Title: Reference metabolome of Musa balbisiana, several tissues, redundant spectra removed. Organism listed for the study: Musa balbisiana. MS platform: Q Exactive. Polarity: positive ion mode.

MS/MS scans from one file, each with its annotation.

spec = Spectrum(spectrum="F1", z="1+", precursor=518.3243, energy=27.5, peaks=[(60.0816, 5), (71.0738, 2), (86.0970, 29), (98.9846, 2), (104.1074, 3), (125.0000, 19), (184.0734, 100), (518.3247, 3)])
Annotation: LPC 18:3, C26H48NO7P, [M+H]+; lysophosphatidylcholine by its class-specific fragments.
Peak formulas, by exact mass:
  518.3247 C26H49NO7P+ (precursor)
  184.0734 C5H15NO4P+
  125.0000 C2H6O4P+
  86.0970 C5H12N+
  60.0816 C3H10N+

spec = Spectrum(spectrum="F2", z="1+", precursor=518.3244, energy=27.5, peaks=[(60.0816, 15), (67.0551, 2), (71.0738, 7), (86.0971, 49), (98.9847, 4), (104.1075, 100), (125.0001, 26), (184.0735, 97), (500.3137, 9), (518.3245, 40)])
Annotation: LPC 18:3, C26H48NO7P, [M+H]+; lysophosphatidylcholine by its class-specific fragments. The chain is known only by its carbons and double bonds.
Peak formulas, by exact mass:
  518.3245 C26H49NO7P+ (precursor)
  500.3137 C26H47NO6P+ (loss of H2O)
  184.0735 C5H15NO4P+
  125.0001 C2H6O4P+
  104.1075 C5H14NO+
  98.9847 H4O4P+
  86.0971 C5H12N+
  60.0816 C3H10N+

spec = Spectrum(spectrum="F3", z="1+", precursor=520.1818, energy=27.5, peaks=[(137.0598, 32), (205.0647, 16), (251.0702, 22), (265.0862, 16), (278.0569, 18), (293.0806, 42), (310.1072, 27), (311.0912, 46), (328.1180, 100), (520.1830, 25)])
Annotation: The ion is C25H30NO11+. (p = 0.95).
Peak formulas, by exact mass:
  520.1830 C25H30NO11+ (precursor)
  328.1180 C18H18NO5+ (loss of C7H12O6)
  311.0912 C18H15O5+
  310.1072 C18H16NO4+
  293.0806 C18H13O4+
  265.0862 C17H13O3+
  251.0702 C16H11O3+
  205.0647 C15H9O+
  137.0598 C8H9O2+

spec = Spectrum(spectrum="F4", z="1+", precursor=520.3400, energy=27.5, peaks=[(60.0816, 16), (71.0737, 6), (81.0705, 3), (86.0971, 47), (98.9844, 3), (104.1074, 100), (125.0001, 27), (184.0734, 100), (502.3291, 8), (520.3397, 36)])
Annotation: Lipid: LPC 18:2 (C26H50NO7P, [M+H]+). Double-bond position and branching are not determined.
Peak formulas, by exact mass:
  520.3397 C26H51NO7P+ (precursor)
  502.3291 C26H49NO6P+ (loss of H2O)
  184.0734 C5H15NO4P+
  125.0001 C2H6O4P+
  104.1074 C5H14NO+
  86.0971 C5H12N+
  60.0816 C3H10N+

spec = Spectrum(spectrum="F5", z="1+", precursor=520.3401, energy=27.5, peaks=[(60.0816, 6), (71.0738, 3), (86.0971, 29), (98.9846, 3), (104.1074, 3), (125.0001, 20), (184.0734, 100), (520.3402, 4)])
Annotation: Lipid: LPC 18:2 (C26H50NO7P, [M+H]+). The chain is known only by its carbons and double bonds.
Peak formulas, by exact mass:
  520.3402 C26H51NO7P+ (precursor)
  184.0734 C5H15NO4P+
  125.0001 C2H6O4P+
  86.0971 C5H12N+
  60.0816 C3H10N+

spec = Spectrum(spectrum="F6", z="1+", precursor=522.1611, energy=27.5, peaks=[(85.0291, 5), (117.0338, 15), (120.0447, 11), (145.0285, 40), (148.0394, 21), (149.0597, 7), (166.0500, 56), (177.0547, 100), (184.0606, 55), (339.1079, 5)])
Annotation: The ion is C24H28NO12+. (p = 1.00).
Peak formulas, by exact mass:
  339.1079 C16H19O8+ (loss of C8H9NO4)
  184.0606 C8H10NO4+
  177.0547 C10H9O3+
  166.0500 C8H8NO3+
  149.0597 C9H9O2+
  148.0394 C8H6NO2+
  145.0285 C9H5O2+
  120.0447 C7H6NO+
  117.0338 C8H5O+
  85.0291 C4H5O2+

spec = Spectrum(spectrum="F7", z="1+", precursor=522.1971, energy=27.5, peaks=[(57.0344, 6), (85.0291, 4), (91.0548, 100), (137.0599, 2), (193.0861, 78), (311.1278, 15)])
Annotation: Tentative composition C25H32NO11+. (p = 0.51).
Peak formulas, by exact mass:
  311.1278 C19H19O4+
  193.0861 C11H13O3+
  91.0548 C7H7+
  57.0344 C3H5O+

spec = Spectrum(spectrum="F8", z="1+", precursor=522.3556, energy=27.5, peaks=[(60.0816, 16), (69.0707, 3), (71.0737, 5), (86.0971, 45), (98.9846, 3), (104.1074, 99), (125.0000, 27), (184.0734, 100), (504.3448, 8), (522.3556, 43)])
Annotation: Lipid: LPC 18:1 (C26H52NO7P, [M+H]+). Double-bond position and branching are not determined.
Peak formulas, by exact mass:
  522.3556 C26H53NO7P+ (precursor)
  504.3448 C26H51NO6P+ (loss of H2O)
  184.0734 C5H15NO4P+
  125.0000 C2H6O4P+
  104.1074 C5H14NO+
  86.0971 C5H12N+
  60.0816 C3H10N+

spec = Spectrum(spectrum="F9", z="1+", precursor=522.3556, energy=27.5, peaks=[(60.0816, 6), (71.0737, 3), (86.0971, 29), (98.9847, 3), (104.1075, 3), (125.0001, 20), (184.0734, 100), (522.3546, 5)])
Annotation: Lipid: LPC 18:1 (C26H52NO7P, [M+H]+).
Peak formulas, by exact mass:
  522.3546 C26H53NO7P+ (precursor)
  184.0734 C5H15NO4P+
  125.0001 C2H6O4P+
  86.0971 C5H12N+
  60.0816 C3H10N+

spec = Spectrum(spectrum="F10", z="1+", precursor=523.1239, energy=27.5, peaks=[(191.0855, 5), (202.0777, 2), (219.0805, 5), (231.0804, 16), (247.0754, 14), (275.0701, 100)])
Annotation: The ion is best explained as C27H23O11+.
Peak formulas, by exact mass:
  275.0701 C18H11O3+
  247.0754 C17H11O2+
  231.0804 C17H11O+
  219.0805 C16H11O+
  191.0855 C15H11+

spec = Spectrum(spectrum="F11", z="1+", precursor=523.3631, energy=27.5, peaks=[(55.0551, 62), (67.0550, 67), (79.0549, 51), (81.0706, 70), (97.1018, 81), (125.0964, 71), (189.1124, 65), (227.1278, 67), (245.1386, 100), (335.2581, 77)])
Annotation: The ion is C30H51O7+. (p = 0.92).
Peak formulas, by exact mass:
  335.2581 C21H35O3+ (loss of C9H16O4)
  245.1386 C12H21O5+
  227.1278 C12H19O4+
  189.1124 C9H17O4+
  125.0964 C8H13O+
  97.1018 C7H13+
  81.0706 C6H9+
  79.0549 C6H7+
  67.0550 C5H7+
  55.0551 C4H7+

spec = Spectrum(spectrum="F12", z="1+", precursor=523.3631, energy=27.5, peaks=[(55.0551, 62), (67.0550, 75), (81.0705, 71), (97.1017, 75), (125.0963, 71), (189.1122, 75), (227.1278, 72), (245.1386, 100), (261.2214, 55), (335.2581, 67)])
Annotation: The ion is C30H51O7+. (p = 0.92).
Peak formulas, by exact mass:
  335.2581 C21H35O3+ (loss of C9H16O4)
  261.2214 C18H29O+
  245.1386 C12H21O5+
  227.1278 C12H19O4+
  189.1122 C9H17O4+
  125.0963 C8H13O+
  97.1017 C7H13+
  81.0705 C6H9+
  67.0550 C5H7+
  55.0551 C4H7+

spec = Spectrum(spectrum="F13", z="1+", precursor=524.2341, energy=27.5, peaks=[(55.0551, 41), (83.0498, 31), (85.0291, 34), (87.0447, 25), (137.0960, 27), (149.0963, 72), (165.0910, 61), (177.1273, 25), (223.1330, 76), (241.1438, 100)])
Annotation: Tentative composition C22H38NO13+. (p = 0.80).
Ranked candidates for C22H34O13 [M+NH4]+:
  COc1ccc(CCOC2OC(COC3OC(CO)C(O)C(O)C3O)C(O)C(O)C2O)cc1OC 0.14
  CC(O)=CC=CC(O)=CC=C(C)OC1OC(COC2OC(CO)C(O)C(O)C2O)C(O)C(O)C1O 0.10
  CCC=CCC=CC=CC(=O)OC1OC(CO)C(O)C(O)C1OOC1OC(CO)C(O)C(O)C1O 0.05
  other 0.71
Peak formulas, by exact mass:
  241.1438 C13H21O4+
  223.1330 C13H19O3+
  177.1273 C12H17O+
  165.0910 C10H13O2+
  149.0963 C10H13O+
  137.0960 C9H13O+
  87.0447 C4H7O2+
  85.0291 C4H5O2+
  83.0498 C5H7O+
  55.0551 C4H7+

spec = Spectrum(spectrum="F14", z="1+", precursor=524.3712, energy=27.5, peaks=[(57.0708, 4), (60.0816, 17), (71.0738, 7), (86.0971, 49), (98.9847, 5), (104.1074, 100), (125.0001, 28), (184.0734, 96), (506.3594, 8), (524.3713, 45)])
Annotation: [M+H]+ of LPC 18:0, C26H54NO7P (rule-based lipid annotation).
Peak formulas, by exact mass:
  524.3713 C26H55NO7P+ (precursor)
  184.0734 C5H15NO4P+
  125.0001 C2H6O4P+
  104.1074 C5H14NO+
  98.9847 H4O4P+
  86.0971 C5H12N+
  60.0816 C3H10N+

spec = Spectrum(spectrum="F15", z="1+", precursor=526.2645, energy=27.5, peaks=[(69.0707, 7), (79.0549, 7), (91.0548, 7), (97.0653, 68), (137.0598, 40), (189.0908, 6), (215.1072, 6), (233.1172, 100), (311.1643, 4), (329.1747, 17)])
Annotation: C26H40NO10+; most likely C26H36O10 as [M+NH4]+. No structure assigned. (p = 0.97).
Peak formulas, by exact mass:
  329.1747 C20H25O4+ (loss of C6H15NO6)
  233.1172 C14H17O3+
  215.1072 C14H15O2+
  189.0908 C12H13O2+
  137.0598 C8H9O2+
  97.0653 C6H9O+
  91.0548 C7H7+
  79.0549 C6H7+
  69.0707 C5H9+

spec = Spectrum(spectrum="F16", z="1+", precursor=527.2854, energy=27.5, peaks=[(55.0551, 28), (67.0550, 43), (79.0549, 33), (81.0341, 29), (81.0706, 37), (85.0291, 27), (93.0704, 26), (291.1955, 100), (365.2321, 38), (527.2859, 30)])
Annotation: The ion is C27H43O10+. (p = 0.93).
Peak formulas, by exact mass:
  527.2859 C27H43O10+ (precursor)
  365.2321 C21H33O5+ (loss of C6H10O5)
  291.1955 C18H27O3+
  93.0704 C7H9+
  85.0291 C4H5O2+
  81.0706 C6H9+
  81.0341 C5H5O+
  79.0549 C6H7+
  67.0550 C5H7+
  55.0551 C4H7+

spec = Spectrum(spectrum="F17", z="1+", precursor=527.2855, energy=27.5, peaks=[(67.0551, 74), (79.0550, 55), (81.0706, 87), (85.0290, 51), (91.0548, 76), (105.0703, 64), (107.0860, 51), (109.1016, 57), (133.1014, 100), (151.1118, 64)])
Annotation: The ion is C27H43O10+. (p = 0.94).
Peak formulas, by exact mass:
  151.1118 C10H15O+
  133.1014 C10H13+
  109.1016 C8H13+
  107.0860 C8H11+
  105.0703 C8H9+
  91.0548 C7H7+
  85.0290 C4H5O2+
  81.0706 C6H9+
  79.0550 C6H7+
  67.0551 C5H7+

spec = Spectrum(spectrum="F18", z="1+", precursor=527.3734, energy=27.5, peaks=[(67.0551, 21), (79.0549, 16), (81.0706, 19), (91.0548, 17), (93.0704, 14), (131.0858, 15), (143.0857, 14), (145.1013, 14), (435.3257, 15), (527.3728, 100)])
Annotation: The ion is C33H51O5+. (p = 0.97).
Peak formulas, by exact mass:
  527.3728 C33H51O5+ (precursor)
  435.3257 C30H43O2+ (loss of C3H8O3)
  145.1013 C11H13+
  143.0857 C11H11+
  131.0858 C10H11+
  93.0704 C7H9+
  91.0548 C7H7+
  81.0706 C6H9+
  79.0549 C6H7+
  67.0551 C5H7+

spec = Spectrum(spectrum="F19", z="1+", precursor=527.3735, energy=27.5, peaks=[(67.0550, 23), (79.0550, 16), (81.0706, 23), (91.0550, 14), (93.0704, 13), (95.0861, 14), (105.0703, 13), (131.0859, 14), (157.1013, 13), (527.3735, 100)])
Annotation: The ion is C33H51O5+. (p = 0.97).
Peak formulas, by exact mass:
  527.3735 C33H51O5+ (precursor)
  157.1013 C12H13+
  131.0859 C10H11+
  105.0703 C8H9+
  95.0861 C7H11+
  93.0704 C7H9+
  91.0550 C7H7+
  81.0706 C6H9+
  79.0550 C6H7+
  67.0550 C5H7+

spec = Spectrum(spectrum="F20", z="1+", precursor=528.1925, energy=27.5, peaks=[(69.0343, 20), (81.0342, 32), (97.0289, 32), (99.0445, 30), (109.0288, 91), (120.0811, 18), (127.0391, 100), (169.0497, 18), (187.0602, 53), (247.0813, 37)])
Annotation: C20H34NO15+; most likely C20H30O15 as [M+NH4]+. No structure assigned. Likely class: Carboxylic acids and derivatives. (p = 0.97).
Peak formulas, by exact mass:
  247.0813 C10H15O7+
  187.0602 C8H11O5+
  169.0497 C8H9O4+
  127.0391 C6H7O3+
  109.0288 C6H5O2+
  99.0445 C5H7O2+
  97.0289 C5H5O2+
  81.0342 C5H5O+
  69.0343 C4H5O+

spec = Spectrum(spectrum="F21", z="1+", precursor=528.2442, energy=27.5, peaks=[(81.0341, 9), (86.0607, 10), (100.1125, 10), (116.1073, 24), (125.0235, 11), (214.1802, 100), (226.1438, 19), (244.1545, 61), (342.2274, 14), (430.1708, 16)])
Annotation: Tentative composition C25H38NO11+. (p = 0.84).
Peak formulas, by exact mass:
  430.1708 C19H28NO10+ (loss of C6H10O)
  342.2274 C18H32NO5+ (loss of C7H6O6)
  244.1545 C12H22NO4+
  226.1438 C12H20NO3+
  214.1802 C12H24NO2+
  125.0235 C6H5O3+
  81.0341 C5H5O+

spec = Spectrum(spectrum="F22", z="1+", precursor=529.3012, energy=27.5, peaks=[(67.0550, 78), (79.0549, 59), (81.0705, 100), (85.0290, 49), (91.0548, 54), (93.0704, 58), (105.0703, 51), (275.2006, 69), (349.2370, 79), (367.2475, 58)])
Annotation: The ion is C27H45O10+. (p = 0.95).
Ranked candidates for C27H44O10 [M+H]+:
  CCC=CCC1C(=O)C=CC1CCCCCCCC(=O)OCC(O)COC1OC(CO)C(O)C(O)C1O 0.11
  other 0.89
Peak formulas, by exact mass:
  367.2475 C21H35O5+ (loss of C6H10O5)
  349.2370 C21H33O4+ (loss of C6H12O6)
  275.2006 C18H27O2+
  105.0703 C8H9+
  93.0704 C7H9+
  91.0548 C7H7+
  85.0290 C4H5O2+
  81.0705 C6H9+
  79.0549 C6H7+
  67.0550 C5H7+

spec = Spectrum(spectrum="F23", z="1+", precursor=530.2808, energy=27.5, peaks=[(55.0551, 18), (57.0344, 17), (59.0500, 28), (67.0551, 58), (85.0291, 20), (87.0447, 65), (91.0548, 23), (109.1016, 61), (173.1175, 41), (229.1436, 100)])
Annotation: C22H44NO13+; most likely C22H40O13 as [M+NH4]+. No structure assigned. (p = 0.94).
Peak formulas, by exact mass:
  229.1436 C12H21O4+
  173.1175 C9H17O3+
  109.1016 C8H13+
  91.0548 C7H7+
  87.0447 C4H7O2+
  85.0291 C4H5O2+
  67.0551 C5H7+
  59.0500 C3H7O+
  57.0344 C3H5O+
  55.0551 C4H7+

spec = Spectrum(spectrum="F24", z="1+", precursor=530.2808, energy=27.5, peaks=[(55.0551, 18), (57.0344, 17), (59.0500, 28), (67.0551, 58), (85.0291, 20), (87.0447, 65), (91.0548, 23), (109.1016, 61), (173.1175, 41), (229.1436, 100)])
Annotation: C22H44NO13+; most likely C22H40O13 as [M+NH4]+. No structure assigned. (p = 0.94).
Peak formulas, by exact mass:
  229.1436 C12H21O4+
  173.1175 C9H17O3+
  109.1016 C8H13+
  91.0548 C7H7+
  87.0447 C4H7O2+
  85.0291 C4H5O2+
  67.0551 C5H7+
  59.0500 C3H7O+
  57.0344 C3H5O+
  55.0551 C4H7+

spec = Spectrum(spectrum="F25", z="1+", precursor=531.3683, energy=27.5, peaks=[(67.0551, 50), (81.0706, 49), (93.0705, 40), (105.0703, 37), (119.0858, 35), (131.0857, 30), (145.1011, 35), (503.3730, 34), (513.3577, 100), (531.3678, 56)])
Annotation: The ion is C32H51O6+. (p = 0.96).
Peak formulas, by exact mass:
  531.3678 C32H51O6+ (precursor)
  513.3577 C32H49O5+ (loss of H2O)
  503.3730 C31H51O5+ (loss of CO)
  145.1011 C11H13+
  131.0857 C10H11+
  119.0858 C9H11+
  105.0703 C8H9+
  93.0705 C7H9+
  81.0706 C6H9+
  67.0551 C5H7+

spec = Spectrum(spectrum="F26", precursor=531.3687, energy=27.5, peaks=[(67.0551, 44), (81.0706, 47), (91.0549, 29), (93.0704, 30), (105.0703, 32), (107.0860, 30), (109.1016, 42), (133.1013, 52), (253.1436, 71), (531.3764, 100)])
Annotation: Unassigned.

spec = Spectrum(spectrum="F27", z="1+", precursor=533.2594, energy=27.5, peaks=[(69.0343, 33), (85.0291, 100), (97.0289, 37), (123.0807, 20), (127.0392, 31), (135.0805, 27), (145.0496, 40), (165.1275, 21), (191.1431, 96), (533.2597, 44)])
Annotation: The ion is C25H41O12+. (p = 0.98).
Peak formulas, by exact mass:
  533.2597 C25H41O12+ (precursor)
  191.1431 C13H19O+
  165.1275 C11H17O+
  145.0496 C6H9O4+
  135.0805 C9H11O+
  127.0392 C6H7O3+
  123.0807 C8H11O+
  97.0289 C5H5O2+
  85.0291 C4H5O2+
  69.0343 C4H5O+

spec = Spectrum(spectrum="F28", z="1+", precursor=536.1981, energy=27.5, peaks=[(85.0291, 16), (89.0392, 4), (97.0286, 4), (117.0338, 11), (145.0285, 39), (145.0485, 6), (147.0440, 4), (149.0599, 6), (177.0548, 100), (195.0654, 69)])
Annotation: C22H34NO14+; most likely C22H30O14 as [M+NH4]+. No structure assigned. Likely class: Organooxygen compounds. (p = 0.97).
Ranked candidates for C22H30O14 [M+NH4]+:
  COc1cc(C=CC(=O)O)ccc1OC1OC(COC2OC(CO)C(O)C(O)C2O)C(O)C(O)C1O (in silico) 0.07
  COc1cc(C=CC(=O)O)ccc1OC1OC(CO)C(OC2OC(CO)C(O)C(O)C2O)C(O)C1O 0.04
  COc1cc(C=CC(=O)O)ccc1OC1OC(CO)C(O)C(O)C1OC1OC(CO)C(O)C(O)C1O (in silico) 0.03
  other 0.86
Peak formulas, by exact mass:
  195.0654 C10H11O4+
  177.0548 C10H9O3+
  149.0599 C9H9O2+
  145.0285 C9H5O2+
  117.0338 C8H5O+
  97.0286 C5H5O2+
  85.0291 C4H5O2+

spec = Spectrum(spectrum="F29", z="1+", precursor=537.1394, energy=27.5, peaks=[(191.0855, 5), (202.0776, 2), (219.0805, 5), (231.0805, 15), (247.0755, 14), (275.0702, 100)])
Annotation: Best formula C28H24O11 as [M+H]+; not identified further.
Peak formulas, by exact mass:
  275.0702 C18H11O3+
  247.0755 C17H11O2+
  231.0805 C17H11O+
  219.0805 C16H11O+
  191.0855 C15H11+

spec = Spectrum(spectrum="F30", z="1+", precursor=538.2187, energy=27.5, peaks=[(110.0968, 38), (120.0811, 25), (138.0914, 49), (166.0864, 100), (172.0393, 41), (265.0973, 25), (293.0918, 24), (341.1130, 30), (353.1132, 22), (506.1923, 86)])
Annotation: C28H32N3O8+; most likely C28H31N3O8 as [M+H]+. No structure assigned. (p = 0.94).
Peak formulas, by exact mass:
  506.1923 C27H28N3O7+ (loss of CH4O)
  353.1132 C19H17N2O5+ (loss of C9H15NO3)
  341.1130 C18H17N2O5+ (loss of C10H15NO3)
  293.0918 C17H13N2O3+
  265.0973 C16H13N2O2+
  172.0393 C10H6NO2+
  166.0864 C9H12NO2+
  138.0914 C8H12NO+
  120.0811 C8H10N+
  110.0968 C7H12N+

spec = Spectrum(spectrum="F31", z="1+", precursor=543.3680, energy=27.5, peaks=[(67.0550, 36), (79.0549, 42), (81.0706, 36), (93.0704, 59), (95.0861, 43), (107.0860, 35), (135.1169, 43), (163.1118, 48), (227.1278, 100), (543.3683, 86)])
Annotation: The ion is C33H51O6+. (p = 0.94).
Peak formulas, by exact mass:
  543.3683 C33H51O6+ (precursor)
  227.1278 C12H19O4+
  163.1118 C11H15O+
  135.1169 C10H15+
  107.0860 C8H11+
  95.0861 C7H11+
  93.0704 C7H9+
  81.0706 C6H9+
  79.0549 C6H7+
  67.0550 C5H7+

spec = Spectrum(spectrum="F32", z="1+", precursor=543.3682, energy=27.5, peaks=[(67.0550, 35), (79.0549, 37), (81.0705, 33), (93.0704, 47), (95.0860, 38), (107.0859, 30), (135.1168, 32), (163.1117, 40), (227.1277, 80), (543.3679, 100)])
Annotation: The ion is C33H51O6+. (p = 0.94).
Peak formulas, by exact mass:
  543.3679 C33H51O6+ (precursor)
  227.1277 C12H19O4+
  163.1117 C11H15O+
  135.1168 C10H15+
  107.0859 C8H11+
  95.0860 C7H11+
  93.0704 C7H9+
  81.0705 C6H9+
  79.0549 C6H7+
  67.0550 C5H7+

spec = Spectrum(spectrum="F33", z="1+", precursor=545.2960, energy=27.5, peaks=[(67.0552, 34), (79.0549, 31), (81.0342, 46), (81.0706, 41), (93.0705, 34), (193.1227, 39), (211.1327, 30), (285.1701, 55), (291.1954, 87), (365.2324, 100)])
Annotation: The ion is C27H45O11+. (p = 0.96).
Peak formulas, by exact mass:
  365.2324 C21H33O5+ (loss of C6H12O6)
  291.1954 C18H27O3+
  285.1701 C15H25O5+
  211.1327 C12H19O3+
  193.1227 C12H17O2+
  93.0705 C7H9+
  81.0706 C6H9+
  81.0342 C5H5O+
  79.0549 C6H7+
  67.0552 C5H7+

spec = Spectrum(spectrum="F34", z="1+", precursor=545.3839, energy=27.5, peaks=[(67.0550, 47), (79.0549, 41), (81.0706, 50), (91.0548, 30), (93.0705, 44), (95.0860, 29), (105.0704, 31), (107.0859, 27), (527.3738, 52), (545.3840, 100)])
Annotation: The ion is C33H53O6+. (p = 0.94).
Peak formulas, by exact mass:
  545.3840 C33H53O6+ (precursor)
  527.3738 C33H51O5+ (loss of H2O)
  107.0859 C8H11+
  105.0704 C8H9+
  95.0860 C7H11+
  93.0705 C7H9+
  91.0548 C7H7+
  81.0706 C6H9+
  79.0549 C6H7+
  67.0550 C5H7+

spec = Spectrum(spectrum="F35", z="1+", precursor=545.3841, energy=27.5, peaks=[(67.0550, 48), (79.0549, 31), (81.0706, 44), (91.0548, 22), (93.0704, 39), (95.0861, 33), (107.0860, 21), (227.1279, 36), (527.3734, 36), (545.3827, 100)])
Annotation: The ion is C33H53O6+. (p = 0.94).
Peak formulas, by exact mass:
  545.3827 C33H53O6+ (precursor)
  527.3734 C33H51O5+ (loss of H2O)
  227.1279 C12H19O4+
  107.0860 C8H11+
  95.0861 C7H11+
  93.0704 C7H9+
  91.0548 C7H7+
  81.0706 C6H9+
  79.0549 C6H7+
  67.0550 C5H7+

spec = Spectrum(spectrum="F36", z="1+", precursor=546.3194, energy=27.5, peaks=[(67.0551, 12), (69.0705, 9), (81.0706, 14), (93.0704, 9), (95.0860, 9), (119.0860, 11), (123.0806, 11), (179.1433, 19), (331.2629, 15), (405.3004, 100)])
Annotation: The ion is C27H49NO8P+. Likely class: Glycerophospholipids. (p = 0.96).
Peak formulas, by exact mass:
  405.3004 C25H41O4+ (loss of C2H8NO4P)
  331.2629 C22H35O2+
  179.1433 C12H19O+
  123.0806 C8H11O+
  119.0860 C9H11+
  95.0860 C7H11+
  93.0704 C7H9+
  81.0706 C6H9+
  69.0705 C5H9+
  67.0551 C5H7+

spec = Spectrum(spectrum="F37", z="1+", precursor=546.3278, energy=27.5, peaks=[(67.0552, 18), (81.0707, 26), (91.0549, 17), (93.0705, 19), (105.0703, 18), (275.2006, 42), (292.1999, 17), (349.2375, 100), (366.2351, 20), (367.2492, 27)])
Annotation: C27H48NO10+; most likely C27H44O10 as [M+NH4]+. No structure assigned. Likely class: Fatty Acyls. (p = 0.97).
Peak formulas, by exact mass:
  367.2492 C21H35O5+ (loss of C6H13NO5)
  349.2375 C21H33O4+ (loss of C6H15NO6)
  275.2006 C18H27O2+
  105.0703 C8H9+
  93.0705 C7H9+
  91.0549 C7H7+
  81.0707 C6H9+
  67.0552 C5H7+

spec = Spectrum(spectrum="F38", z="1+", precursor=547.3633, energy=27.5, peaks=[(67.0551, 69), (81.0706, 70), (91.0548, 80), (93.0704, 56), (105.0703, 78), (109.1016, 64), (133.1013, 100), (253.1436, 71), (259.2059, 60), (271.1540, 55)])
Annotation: The ion is C32H51O7+. (p = 0.96).
Peak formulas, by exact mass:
  271.1540 C14H23O5+
  259.2059 C18H27O+
  253.1436 C14H21O4+
  133.1013 C10H13+
  109.1016 C8H13+
  105.0703 C8H9+
  93.0704 C7H9+
  91.0548 C7H7+
  81.0706 C6H9+
  67.0551 C5H7+
